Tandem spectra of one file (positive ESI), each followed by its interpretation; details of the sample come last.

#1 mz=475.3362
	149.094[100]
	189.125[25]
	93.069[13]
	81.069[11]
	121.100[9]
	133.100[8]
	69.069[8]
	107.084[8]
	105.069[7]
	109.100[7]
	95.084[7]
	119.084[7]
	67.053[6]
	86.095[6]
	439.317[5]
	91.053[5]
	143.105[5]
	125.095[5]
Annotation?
Unknown. Observed at 6.7 min.

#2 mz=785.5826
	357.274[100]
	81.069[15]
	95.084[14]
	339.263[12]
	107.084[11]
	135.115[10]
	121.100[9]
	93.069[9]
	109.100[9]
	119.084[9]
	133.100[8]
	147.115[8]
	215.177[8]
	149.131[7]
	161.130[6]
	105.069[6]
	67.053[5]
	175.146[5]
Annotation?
No annotation. Observed at 6.8 min.

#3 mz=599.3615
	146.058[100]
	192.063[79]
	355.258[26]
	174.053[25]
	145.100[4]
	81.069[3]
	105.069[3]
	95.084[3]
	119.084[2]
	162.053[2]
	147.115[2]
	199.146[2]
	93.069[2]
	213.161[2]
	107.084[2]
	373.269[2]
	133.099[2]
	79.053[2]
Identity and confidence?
Unknown. Observed at 6.8 min.

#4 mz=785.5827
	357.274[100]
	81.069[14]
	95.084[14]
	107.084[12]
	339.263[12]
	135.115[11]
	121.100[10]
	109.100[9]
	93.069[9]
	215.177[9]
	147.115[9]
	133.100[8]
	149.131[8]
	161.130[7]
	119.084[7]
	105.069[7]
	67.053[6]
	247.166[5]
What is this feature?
Unknown. Observed at 6.8 min.

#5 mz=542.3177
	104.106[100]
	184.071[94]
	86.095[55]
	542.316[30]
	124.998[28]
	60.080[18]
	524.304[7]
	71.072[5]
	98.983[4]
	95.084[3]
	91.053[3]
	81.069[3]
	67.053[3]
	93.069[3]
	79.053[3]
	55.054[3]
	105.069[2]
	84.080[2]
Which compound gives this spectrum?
No annotation. Observed at 6.9 min.

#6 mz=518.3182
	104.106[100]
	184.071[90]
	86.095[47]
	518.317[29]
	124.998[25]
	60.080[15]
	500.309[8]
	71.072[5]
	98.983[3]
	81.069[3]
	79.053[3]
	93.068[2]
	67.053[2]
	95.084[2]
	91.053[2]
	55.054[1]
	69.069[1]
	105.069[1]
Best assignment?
No confident match or formula. Observed at 6.9 min.

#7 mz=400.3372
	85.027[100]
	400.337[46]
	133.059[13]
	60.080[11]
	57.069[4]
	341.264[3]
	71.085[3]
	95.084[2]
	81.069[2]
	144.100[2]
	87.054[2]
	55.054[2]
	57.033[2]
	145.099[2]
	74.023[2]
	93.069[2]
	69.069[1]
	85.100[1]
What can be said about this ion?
Unknown. Observed at 7.0 min.

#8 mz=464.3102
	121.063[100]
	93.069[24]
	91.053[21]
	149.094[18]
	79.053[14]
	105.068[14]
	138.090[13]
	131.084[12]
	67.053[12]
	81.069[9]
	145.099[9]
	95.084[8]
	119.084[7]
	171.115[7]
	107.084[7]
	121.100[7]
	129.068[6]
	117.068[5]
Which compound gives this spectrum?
Not annotated. Observed at 7.0 min.

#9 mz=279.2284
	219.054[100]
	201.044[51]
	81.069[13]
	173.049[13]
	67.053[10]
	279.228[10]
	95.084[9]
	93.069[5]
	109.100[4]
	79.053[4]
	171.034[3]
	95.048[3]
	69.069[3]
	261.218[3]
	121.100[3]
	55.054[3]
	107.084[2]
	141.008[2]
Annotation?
No confident match or formula. Observed at 7.0 min.

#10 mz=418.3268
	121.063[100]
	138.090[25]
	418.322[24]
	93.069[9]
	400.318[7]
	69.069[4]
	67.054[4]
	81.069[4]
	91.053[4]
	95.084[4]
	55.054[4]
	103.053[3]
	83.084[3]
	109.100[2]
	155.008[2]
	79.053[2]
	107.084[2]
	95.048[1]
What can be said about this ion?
Unassigned. Observed at 7.1 min.

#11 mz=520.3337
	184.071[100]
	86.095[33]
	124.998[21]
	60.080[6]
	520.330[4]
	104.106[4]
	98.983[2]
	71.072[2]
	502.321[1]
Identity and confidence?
No annotation. Observed at 7.1 min.

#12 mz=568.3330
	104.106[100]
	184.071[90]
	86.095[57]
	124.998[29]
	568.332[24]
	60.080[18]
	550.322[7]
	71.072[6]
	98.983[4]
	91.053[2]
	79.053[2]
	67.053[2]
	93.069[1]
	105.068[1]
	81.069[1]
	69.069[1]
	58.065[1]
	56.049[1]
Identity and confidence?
No confident match or formula. Observed at 7.2 min.

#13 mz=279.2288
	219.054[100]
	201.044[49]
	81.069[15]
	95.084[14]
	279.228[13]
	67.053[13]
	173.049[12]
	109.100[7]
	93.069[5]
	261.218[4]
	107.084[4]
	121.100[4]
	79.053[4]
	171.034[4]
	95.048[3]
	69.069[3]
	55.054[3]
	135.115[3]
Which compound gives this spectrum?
Unassigned. Observed at 7.2 min.

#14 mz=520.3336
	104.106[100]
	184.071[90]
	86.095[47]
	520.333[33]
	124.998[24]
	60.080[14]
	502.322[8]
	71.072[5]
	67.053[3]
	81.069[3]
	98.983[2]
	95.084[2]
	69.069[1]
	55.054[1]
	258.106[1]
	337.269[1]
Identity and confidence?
Unassigned. Observed at 7.2 min.

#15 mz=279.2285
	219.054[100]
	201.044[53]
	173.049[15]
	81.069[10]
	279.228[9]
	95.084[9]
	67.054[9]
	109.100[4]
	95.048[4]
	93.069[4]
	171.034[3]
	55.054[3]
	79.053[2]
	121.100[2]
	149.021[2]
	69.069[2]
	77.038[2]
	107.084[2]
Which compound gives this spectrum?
Unassigned. Observed at 7.3 min.

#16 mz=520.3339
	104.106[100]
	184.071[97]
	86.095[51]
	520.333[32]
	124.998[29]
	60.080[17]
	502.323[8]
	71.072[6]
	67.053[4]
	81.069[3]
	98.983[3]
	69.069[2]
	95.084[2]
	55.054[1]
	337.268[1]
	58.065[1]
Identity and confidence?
No annotation. Observed at 7.3 min.

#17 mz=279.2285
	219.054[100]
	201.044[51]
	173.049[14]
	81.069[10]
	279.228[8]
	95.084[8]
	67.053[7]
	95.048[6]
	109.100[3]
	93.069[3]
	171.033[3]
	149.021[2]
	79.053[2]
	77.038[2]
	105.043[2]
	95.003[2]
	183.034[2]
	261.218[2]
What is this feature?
Unknown. Observed at 7.4 min.

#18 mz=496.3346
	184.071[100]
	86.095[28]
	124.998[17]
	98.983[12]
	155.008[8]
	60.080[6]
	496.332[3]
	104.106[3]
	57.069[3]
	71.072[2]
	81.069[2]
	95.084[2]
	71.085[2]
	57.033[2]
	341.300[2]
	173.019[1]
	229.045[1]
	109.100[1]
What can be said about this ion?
No annotation. Observed at 7.4 min.

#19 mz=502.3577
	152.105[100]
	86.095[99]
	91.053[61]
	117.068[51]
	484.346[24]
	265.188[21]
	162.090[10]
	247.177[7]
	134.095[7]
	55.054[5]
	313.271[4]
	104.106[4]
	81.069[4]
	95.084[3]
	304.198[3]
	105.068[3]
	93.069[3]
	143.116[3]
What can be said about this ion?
Not annotated. Observed at 7.4 min.

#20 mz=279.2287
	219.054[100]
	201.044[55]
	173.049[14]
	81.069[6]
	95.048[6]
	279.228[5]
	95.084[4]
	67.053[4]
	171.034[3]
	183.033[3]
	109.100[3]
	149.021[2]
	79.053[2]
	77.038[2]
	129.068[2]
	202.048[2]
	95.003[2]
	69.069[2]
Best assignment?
No annotation. Observed at 7.4 min.

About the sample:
Source: Mus musculus
MS platform: Q Exactive
Run details: strain: C57BL/6J; material: feces; method: Q Exactive
Project: Hyperglycemic Gut Antibiotic Resilience
MassIVE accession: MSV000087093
